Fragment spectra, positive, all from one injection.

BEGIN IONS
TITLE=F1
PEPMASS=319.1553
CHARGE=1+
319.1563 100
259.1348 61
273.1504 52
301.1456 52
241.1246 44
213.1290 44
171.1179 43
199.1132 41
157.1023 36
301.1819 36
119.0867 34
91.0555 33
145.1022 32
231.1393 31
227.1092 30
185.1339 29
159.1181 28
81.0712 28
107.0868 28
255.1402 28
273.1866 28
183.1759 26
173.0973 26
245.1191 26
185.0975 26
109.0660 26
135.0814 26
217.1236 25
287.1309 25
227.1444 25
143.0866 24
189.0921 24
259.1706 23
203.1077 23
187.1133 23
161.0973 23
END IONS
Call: Ion formula C18H23O5+; adduct and structure open. It comes off at 8.4 min.
Fragment ions: m/z 81.0712 C6H9+ | m/z 91.0555 C7H7+ | m/z 107.0868 C8H11+ | m/z 109.0660 C7H9O+ | m/z 119.0867 C9H11+ | m/z 143.0866 C11H11+ | m/z 157.1023 C12H13+ | m/z 159.1181 C12H15+ | m/z 161.0973 C11H13O+ | m/z 171.1179 C13H15+ | m/z 173.0973 C12H13O+ | m/z 185.0975 C13H13O+ | m/z 185.1339 C14H17+ | m/z 187.1133 C13H15O+ | m/z 189.0921 C12H13O2+ | m/z 199.1132 C14H15O+ | m/z 203.1077 C13H15O2+ | m/z 213.1290 C15H17O+ | m/z 217.1236 C14H17O2+ | m/z 227.1092 C15H15O2+ (loss of C3H8O3) | m/z 227.1444 C16H19O+ (loss of C2H4O4) | m/z 231.1393 C15H19O2+ (loss of C3H4O3) | m/z 241.1246 C16H17O2+ (loss of C2H6O3) | m/z 245.1191 C15H17O3+ (loss of C3H6O2) | m/z 255.1402 C17H19O2+ (loss of CH2O2 + H2O) | m/z 259.1348 C16H19O3+ (loss of C2H4O2) | m/z 273.1504 C17H21O3+ (loss of CH2O2) | m/z 287.1309 C17H19O4+ (loss of CH4O) | m/z 301.1456 C18H21O4+ (loss of H2O) | m/z 319.1563 C18H23O5+ precursor

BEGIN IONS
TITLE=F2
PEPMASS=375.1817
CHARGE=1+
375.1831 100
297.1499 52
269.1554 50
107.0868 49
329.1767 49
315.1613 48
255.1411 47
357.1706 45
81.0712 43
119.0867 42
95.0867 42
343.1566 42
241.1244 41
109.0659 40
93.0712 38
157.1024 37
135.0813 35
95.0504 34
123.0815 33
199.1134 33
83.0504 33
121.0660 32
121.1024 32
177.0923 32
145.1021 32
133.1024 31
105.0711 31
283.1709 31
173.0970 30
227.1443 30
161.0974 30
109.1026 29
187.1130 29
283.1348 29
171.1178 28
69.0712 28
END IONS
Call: Ion formula C21H27O6+; adduct and structure open. It comes off at 8.4 min.
Fragment ions: m/z 69.0712 C5H9+ | m/z 81.0712 C6H9+ | m/z 83.0504 C5H7O+ | m/z 93.0712 C7H9+ | m/z 95.0504 C6H7O+ | m/z 95.0867 C7H11+ | m/z 105.0711 C8H9+ | m/z 107.0868 C8H11+ | m/z 109.0659 C7H9O+ | m/z 109.1026 C8H13+ | m/z 119.0867 C9H11+ | m/z 121.0660 C8H9O+ | m/z 157.1024 C12H13+ | m/z 161.0974 C11H13O+ | m/z 171.1178 C13H15+ | m/z 173.0970 C12H13O+ | m/z 177.0923 C11H13O2+ | m/z 187.1130 C13H15O+ | m/z 199.1134 C14H15O+ | m/z 227.1443 C16H19O+ | m/z 241.1244 C16H17O2+ | m/z 255.1411 C17H19O2+ | m/z 269.1554 C18H21O2+ | m/z 283.1348 C18H19O3+ (loss of C3H8O3) | m/z 283.1709 C19H23O2+ (loss of C2H4O4) | m/z 297.1499 C19H21O3+ (loss of C2H6O3) | m/z 315.1613 C19H23O4+ (loss of C2H4O2) | m/z 329.1767 C20H25O4+ (loss of CH2O2) | m/z 343.1566 C20H23O5+ (loss of CH4O) | m/z 375.1831 C21H27O6+ precursor

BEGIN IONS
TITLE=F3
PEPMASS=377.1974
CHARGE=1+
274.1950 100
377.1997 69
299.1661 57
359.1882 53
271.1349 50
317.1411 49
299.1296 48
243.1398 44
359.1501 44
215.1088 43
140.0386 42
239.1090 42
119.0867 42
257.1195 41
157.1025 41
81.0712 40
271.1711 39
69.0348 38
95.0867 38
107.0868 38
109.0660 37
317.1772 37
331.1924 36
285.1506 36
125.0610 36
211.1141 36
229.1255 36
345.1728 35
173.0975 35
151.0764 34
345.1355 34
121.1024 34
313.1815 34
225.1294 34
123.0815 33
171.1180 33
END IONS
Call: Ion C21H29O6+, likely [M+H]+ of C21H28O6; structure open. It comes off at 8.3 min.
Fragment ions: m/z 69.0348 C4H5O+ | m/z 81.0712 C6H9+ | m/z 95.0867 C7H11+ | m/z 107.0868 C8H11+ | m/z 109.0660 C7H9O+ | m/z 119.0867 C9H11+ | m/z 125.0610 C7H9O2+ | m/z 151.0764 C9H11O2+ | m/z 157.1025 C12H13+ | m/z 171.1180 C13H15+ | m/z 173.0975 C12H13O+ | m/z 211.1141 C15H15O+ | m/z 215.1088 C14H15O2+ | m/z 225.1294 C16H17O+ | m/z 243.1398 C16H19O2+ | m/z 257.1195 C16H17O3+ | m/z 271.1349 C17H19O3+ | m/z 271.1711 C18H23O2+ | m/z 274.1950 C18H26O2+• | m/z 285.1506 C18H21O3+ (loss of C3H8O3) | m/z 299.1296 C18H19O4+ (loss of C3H10O2) | m/z 299.1661 C19H23O3+ (loss of C2H6O3) | m/z 313.1815 C20H25O3+ (loss of CH2O2 + H2O) | m/z 317.1411 C18H21O5+ (loss of C3H8O) | m/z 317.1772 C19H25O4+ (loss of C2H4O2) | m/z 331.1924 C20H27O4+ (loss of CH2O2) | m/z 345.1728 C20H25O5+ (loss of CH4O) | m/z 359.1882 C21H27O5+ (loss of H2O) | m/z 377.1997 C21H29O6+ precursor

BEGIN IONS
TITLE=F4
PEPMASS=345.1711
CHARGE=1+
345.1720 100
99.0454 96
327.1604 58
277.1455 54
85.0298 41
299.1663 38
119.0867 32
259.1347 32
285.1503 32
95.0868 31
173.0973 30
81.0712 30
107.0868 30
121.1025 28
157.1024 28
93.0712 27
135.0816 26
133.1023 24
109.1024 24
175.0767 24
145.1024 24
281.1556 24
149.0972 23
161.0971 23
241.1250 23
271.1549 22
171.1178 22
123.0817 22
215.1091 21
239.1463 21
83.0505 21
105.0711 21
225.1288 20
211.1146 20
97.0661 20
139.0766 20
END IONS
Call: Ion formula C20H25O5+; adduct and structure open. It comes off at 8.3 min.
Fragment ions: m/z 81.0712 C6H9+ | m/z 83.0505 C5H7O+ | m/z 85.0298 C4H5O2+ | m/z 93.0712 C7H9+ | m/z 95.0868 C7H11+ | m/z 97.0661 C6H9O+ | m/z 99.0454 C5H7O2+ | m/z 105.0711 C8H9+ | m/z 107.0868 C8H11+ | m/z 109.1024 C8H13+ | m/z 119.0867 C9H11+ | m/z 139.0766 C8H11O2+ | m/z 149.0972 C10H13O+ | m/z 157.1024 C12H13+ | m/z 161.0971 C11H13O+ | m/z 171.1178 C13H15+ | m/z 173.0973 C12H13O+ | m/z 175.0767 C11H11O2+ | m/z 211.1146 C15H15O+ | m/z 215.1091 C14H15O2+ | m/z 225.1288 C16H17O+ | m/z 239.1463 C17H19O+ | m/z 241.1250 C16H17O2+ | m/z 259.1347 C16H19O3+ (loss of C4H6O2) | m/z 277.1455 C16H21O4+ (loss of C4H4O) | m/z 281.1556 C19H21O2+ (loss of CH2O2 + H2O) | m/z 285.1503 C18H21O3+ (loss of C2H4O2) | m/z 299.1663 C19H23O3+ (loss of CH2O2) | m/z 327.1604 C20H23O4+ (loss of H2O) | m/z 345.1720 C20H25O5+ precursor

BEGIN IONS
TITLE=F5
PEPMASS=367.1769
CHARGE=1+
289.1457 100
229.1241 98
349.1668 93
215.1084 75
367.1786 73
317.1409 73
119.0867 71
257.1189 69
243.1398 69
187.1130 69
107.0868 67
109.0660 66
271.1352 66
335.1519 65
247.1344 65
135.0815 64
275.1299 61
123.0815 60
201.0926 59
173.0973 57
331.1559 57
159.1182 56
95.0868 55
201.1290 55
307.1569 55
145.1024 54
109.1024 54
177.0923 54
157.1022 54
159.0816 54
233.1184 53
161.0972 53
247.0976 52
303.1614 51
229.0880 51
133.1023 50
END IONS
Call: Ion formula C19H27O7+; adduct and structure open. It comes off at 8.4 min.
Fragment ions: m/z 95.0868 C7H11+ | m/z 107.0868 C8H11+ | m/z 109.0660 C7H9O+ | m/z 109.1024 C8H13+ | m/z 119.0867 C9H11+ | m/z 157.1022 C12H13+ | m/z 159.0816 C11H11O+ | m/z 159.1182 C12H15+ | m/z 161.0972 C11H13O+ | m/z 173.0973 C12H13O+ | m/z 177.0923 C11H13O2+ | m/z 187.1130 C13H15O+ | m/z 201.0926 C13H13O2+ | m/z 201.1290 C14H17O+ | m/z 215.1084 C14H15O2+ | m/z 229.1241 C15H17O2+ | m/z 233.1184 C14H17O3+ | m/z 243.1398 C16H19O2+ | m/z 247.0976 C14H15O4+ | m/z 247.1344 C15H19O3+ | m/z 257.1189 C16H17O3+ | m/z 271.1352 C17H19O3+ (loss of C2H8O4) | m/z 275.1299 C16H19O4+ (loss of C3H8O3) | m/z 289.1457 C17H21O4+ (loss of C2H6O3) | m/z 303.1614 C18H23O4+ (loss of CH2O2 + H2O) | m/z 307.1569 C17H23O5+ (loss of C2H4O2) | m/z 317.1409 C18H21O5+ (loss of CH6O2) | m/z 331.1559 C19H23O5+ (loss of 2 H2O) | m/z 335.1519 C18H23O6+ (loss of CH4O) | m/z 349.1668 C19H25O6+ (loss of H2O) | m/z 367.1786 C19H27O7+ precursor

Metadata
Listed for the study as a whole: Synechococcus, environmental samples
Acquired on: Q Exactive
Method: Pos mode, MS2
Material: marine DOM
Data set: Dissolved organic matter and algal extract Interlab Study 2021
Repository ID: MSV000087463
